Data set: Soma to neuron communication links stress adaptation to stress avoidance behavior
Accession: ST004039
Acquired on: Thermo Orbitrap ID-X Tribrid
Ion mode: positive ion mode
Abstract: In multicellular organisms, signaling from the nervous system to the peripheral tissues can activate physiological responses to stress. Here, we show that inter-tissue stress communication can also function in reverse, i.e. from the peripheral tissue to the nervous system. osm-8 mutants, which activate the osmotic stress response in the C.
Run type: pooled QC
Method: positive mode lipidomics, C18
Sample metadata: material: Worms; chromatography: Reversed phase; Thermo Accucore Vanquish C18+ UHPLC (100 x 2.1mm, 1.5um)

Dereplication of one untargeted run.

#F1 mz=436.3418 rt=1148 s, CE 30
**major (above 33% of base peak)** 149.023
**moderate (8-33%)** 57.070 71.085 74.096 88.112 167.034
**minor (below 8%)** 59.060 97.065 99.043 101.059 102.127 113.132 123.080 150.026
Ion C26H46NO4+, likely [M+NH4]+ of C26H42O4; structure open. Class: Benzene and substituted derivatives.
Assigned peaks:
m/z 57.070 C4H9+
m/z 71.085 C5H11+
m/z 149.023 C8H5O3+
m/z 167.034 C8H7O4+

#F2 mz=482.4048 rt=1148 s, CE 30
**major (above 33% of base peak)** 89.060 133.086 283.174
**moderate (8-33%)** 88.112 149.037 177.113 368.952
Ion formula C25H56NO7+; adduct and structure open. Class: Organooxygen compounds.
Assigned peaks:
m/z 283.174 C12H27O7+ (loss of C13H29N)

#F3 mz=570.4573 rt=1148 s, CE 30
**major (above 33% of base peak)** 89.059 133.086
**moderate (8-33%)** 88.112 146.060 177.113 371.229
Ion C29H64NO9+, likely [M+NH4]+ of C29H60O9; structure open. Class: Organooxygen compounds.
Assigned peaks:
m/z 89.059 C4H9O2+
m/z 133.086 C6H13O3+
Structure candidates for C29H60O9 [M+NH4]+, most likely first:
26% CCCCCCCCCCCC(C)OCCOCCOCCOCCOCCOCCOCCOCCO
14% CCCCCCCCCCCCCOCCOCCOCCOCCOCCOCCOCCOCCO
4% CCCCCCCCCCC(CC)OCCOCCOCCOCCOCCOCCOCCOCCO (in silico)
3% CCCCCCC(CCCCCC)OCCOCCOCCOCCOCCOCCOCCOCCO (in silico)
53% not listed

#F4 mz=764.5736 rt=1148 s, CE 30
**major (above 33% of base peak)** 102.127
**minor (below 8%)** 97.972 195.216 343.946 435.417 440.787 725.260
No confident match or formula.

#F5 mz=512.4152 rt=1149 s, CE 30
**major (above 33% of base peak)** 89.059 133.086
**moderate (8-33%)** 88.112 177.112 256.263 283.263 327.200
Ion formula C26H58NO8+; adduct and structure open. Class: Organooxygen compounds.
Assigned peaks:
m/z 89.059 C4H9O2+
m/z 133.086 C6H13O3+
m/z 177.112 C8H17O4+
m/z 256.263 C16H34NO+
m/z 327.200 C14H31O8+ (loss of C12H27N)

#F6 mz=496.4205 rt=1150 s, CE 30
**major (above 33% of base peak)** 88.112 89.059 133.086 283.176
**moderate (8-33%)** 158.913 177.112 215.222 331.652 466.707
Ion formula C26H58NO7+; adduct and structure open.

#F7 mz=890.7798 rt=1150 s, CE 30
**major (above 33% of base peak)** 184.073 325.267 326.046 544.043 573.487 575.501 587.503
Unknown.

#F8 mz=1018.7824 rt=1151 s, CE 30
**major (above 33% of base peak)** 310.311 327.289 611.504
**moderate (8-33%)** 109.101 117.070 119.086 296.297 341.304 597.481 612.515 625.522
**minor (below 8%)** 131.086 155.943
Ion formula C60H109NO9P+; adduct and structure open. Class: Glycerophospholipids.
Assigned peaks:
m/z 109.101 C8H13+
m/z 117.070 C9H9+
m/z 119.086 C9H11+
m/z 131.086 C10H11+
m/z 327.289 C20H39O3+
m/z 341.304 C21H41O3+
m/z 611.504 C40H67O4+

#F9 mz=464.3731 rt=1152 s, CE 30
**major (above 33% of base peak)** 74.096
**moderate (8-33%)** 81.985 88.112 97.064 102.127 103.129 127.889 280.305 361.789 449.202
Ion formula C28H50NO4+; adduct and structure open.
Assigned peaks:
m/z 74.096 C4H12N+
m/z 88.112 C5H14N+
m/z 97.064 C6H9O+
m/z 102.127 C6H16N+

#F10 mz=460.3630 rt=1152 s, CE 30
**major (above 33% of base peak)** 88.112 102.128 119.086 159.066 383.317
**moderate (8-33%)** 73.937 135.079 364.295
Ion formula C25H50NO6+; adduct and structure open.
Assigned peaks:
m/z 119.086 C9H11+
m/z 135.079 C9H11O+

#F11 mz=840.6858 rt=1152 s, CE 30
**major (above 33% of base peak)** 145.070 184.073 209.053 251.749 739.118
Formula only (level 4): ion C49H95NO7P+; adduct uncertain.
Assigned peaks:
m/z 184.073 C5H15NO4P+

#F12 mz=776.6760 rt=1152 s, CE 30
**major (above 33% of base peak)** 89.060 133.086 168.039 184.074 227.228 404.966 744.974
No annotation.

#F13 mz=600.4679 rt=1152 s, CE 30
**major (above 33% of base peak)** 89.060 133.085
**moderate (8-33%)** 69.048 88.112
Ion formula C30H66NO10+; adduct and structure open. Class: Organooxygen compounds.
Assigned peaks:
m/z 89.060 C4H9O2+
m/z 133.085 C6H13O3+

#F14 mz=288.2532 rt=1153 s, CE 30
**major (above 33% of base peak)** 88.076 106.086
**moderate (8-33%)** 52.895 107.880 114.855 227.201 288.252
[M+H]+ of C16H33NO3: Lauryl diethanolamide, CCCCCCCCCCCC(=O)N(CCO)CCO, or an isomer much like it. Class: Fatty Acyls.
Assigned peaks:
m/z 88.076 C4H10NO+
m/z 106.086 C4H12NO2+ (loss of C12H22O)
m/z 227.201 C14H27O2+ (loss of C2H7NO)
m/z 288.252 C16H34NO3+ (precursor)
Structure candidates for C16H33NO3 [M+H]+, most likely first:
16% Lauryl diethanolamide, CCCCCCCCCCCC(=O)N(CCO)CCO
84% not listed

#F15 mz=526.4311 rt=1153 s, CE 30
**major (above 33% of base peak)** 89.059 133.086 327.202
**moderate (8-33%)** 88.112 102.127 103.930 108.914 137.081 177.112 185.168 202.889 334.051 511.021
Ion formula C27H60NO8+; adduct and structure open. Class: Organooxygen compounds.
Assigned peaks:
m/z 137.081 C5H13O4+

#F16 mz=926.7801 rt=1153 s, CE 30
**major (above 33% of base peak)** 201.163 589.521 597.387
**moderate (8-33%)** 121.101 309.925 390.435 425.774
Unassigned.

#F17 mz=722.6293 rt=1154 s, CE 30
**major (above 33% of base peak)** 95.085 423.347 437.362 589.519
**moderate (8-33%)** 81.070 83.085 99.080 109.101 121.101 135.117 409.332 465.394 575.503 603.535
Lipid: TG 41:2 (C44H80O6, [M+NH4]+).
Assigned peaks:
m/z 81.070 C6H9+
m/z 83.085 C6H11+
m/z 95.085 C7H11+
m/z 99.080 C6H11O+
m/z 109.101 C8H13+
m/z 121.101 C9H13+
m/z 135.117 C10H15+
m/z 409.332 C25H45O4+
m/z 423.347 C26H47O4+
m/z 437.362 C27H49O4+
m/z 465.394 C29H53O4+
m/z 575.503 C37H67O4+ (loss of C7H17NO2)
m/z 589.519 C38H69O4+ (loss of C6H15NO2)
m/z 603.535 C39H71O4+ (loss of C5H13NO2)

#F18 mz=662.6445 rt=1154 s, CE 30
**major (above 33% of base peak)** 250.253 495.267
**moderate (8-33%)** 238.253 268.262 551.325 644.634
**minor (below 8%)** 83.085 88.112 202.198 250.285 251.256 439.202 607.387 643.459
Ion C43H84NO3+, likely [M+H]+ of C43H83NO3; structure open. Class: Sphingolipids.
Assigned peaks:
m/z 88.112 C5H14N+
m/z 238.253 C16H32N+
m/z 250.253 C17H32N+
m/z 644.634 C43H82NO2+ (loss of H2O)

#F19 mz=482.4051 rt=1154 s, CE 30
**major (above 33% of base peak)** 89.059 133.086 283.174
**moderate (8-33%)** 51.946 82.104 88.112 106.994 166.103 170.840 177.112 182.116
Ion C25H56NO7+, likely [M+NH4]+ of C25H52O7; structure open. Class: Organooxygen compounds.
Assigned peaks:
m/z 182.116 C10H16NO2+
m/z 283.174 C12H27O7+ (loss of C13H29N)
Structure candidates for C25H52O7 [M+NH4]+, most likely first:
28% CCCCCCCCCCCCCOCCOCCOCCOCCOCCOCCO
6% CCCCCCCCCCCC(C)OCCOCCOCCOCCOCCOCCO (in silico)
66% not listed

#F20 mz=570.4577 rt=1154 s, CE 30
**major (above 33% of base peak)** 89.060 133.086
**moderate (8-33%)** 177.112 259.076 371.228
Ion C29H64NO9+, likely [M+NH4]+ of C29H60O9; structure open. Class: Organooxygen compounds.
Assigned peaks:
m/z 89.060 C4H9O2+
m/z 133.086 C6H13O3+
m/z 177.112 C8H17O4+
Structure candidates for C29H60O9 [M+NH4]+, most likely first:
26% CCCCCCCCCCCC(C)OCCOCCOCCOCCOCCOCCOCCOCCO
14% CCCCCCCCCCCCCOCCOCCOCCOCCOCCOCCOCCOCCO
4% CCCCCCCCCCC(CC)OCCOCCOCCOCCOCCOCCOCCOCCO (in silico)
3% CCCCCCC(CCCCCC)OCCOCCOCCOCCOCCOCCOCCOCCO (in silico)
53% not listed

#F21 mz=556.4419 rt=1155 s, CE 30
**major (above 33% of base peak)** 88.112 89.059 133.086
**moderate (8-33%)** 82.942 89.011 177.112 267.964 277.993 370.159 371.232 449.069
Ion formula C28H62NO9+; adduct and structure open. Class: Organooxygen compounds.
Assigned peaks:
m/z 89.059 C4H9O2+
m/z 133.086 C6H13O3+
m/z 177.112 C8H17O4+

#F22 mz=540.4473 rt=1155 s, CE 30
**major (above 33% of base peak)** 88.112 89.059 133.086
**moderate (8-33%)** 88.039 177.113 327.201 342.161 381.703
Ion formula C28H62NO8+; adduct and structure open. Class: Organooxygen compounds.
Assigned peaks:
m/z 327.201 C14H31O8+

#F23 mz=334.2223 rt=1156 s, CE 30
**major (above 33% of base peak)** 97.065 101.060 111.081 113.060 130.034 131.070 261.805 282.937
Ion formula C16H32NO6+; adduct and structure open.
Assigned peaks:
m/z 97.065 C6H9O+
m/z 101.060 C5H9O2+
m/z 111.081 C7H11O+
m/z 113.060 C6H9O2+
m/z 131.070 C6H11O3+

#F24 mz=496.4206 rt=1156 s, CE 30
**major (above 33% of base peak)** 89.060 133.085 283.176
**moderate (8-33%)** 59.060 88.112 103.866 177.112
Ion formula C26H58NO7+; adduct and structure open.

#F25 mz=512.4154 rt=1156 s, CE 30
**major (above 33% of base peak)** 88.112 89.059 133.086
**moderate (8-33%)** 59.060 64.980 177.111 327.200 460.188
Ion formula C26H58NO8+; adduct and structure open. Class: Organooxygen compounds.
Assigned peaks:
m/z 89.059 C4H9O2+
m/z 133.086 C6H13O3+
m/z 177.111 C8H17O4+
m/z 327.200 C14H31O8+ (loss of C12H27N)

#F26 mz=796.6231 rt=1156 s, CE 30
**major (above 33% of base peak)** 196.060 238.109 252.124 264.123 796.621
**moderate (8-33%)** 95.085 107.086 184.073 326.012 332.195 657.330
Lipid: PC O-38:4 (C46H86NO7P, [M+H]+). Only the total of carbons and double bonds is known.
Assigned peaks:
m/z 95.085 C7H11+
m/z 107.086 C8H11+
m/z 184.073 C5H15NO4P+
m/z 196.060 C9H10NO4+
m/z 264.123 C14H18NO4+
m/z 796.621 C46H87NO7P+ (precursor)

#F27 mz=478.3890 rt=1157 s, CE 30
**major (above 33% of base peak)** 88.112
Ion formula C29H52NO4+; adduct and structure open. Class: Steroids and steroid derivatives.
Assigned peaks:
m/z 88.112 C5H14N+

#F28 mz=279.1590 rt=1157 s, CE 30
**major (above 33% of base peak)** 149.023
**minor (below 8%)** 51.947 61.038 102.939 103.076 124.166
Ion formula C16H23O4+; adduct and structure open. Class: Benzene and substituted derivatives.
Assigned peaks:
m/z 103.076 C5H11O2+ (loss of C11H12O2)
m/z 149.023 C8H5O3+ (loss of C8H18O)
Structure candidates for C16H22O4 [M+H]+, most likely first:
13% Dibutyl phthalate, CCCCOC(=O)c1ccccc1C(=O)OCCCC
4% Octyl hydrogen phthalate, CCCCCCCCOC(=O)c1ccccc1C(=O)O
4% Diisobutyl phthalate, CC(C)COC(=O)c1ccccc1C(=O)OCC(C)C
79% not listed

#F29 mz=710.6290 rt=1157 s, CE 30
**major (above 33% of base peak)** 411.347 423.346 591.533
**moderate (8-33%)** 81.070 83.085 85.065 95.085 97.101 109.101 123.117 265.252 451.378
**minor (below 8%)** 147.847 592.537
Ion C43H84NO6+, likely [M+NH4]+ of C43H80O6; structure open. Class: Glycerolipids.
Assigned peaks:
m/z 81.070 C6H9+
m/z 83.085 C6H11+
m/z 85.065 C5H9O+
m/z 95.085 C7H11+
m/z 97.101 C7H13+
m/z 109.101 C8H13+
m/z 123.117 C9H15+
m/z 265.252 C18H33O+
m/z 411.347 C25H47O4+
m/z 423.346 C26H47O4+
m/z 451.378 C28H51O4+
m/z 591.533 C38H71O4+ (loss of C5H13NO2)

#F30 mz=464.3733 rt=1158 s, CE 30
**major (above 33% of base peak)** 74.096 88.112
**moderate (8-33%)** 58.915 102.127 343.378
Ion formula C28H50NO4+; adduct and structure open.
Assigned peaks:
m/z 74.096 C4H12N+
m/z 88.112 C5H14N+
m/z 102.127 C6H16N+
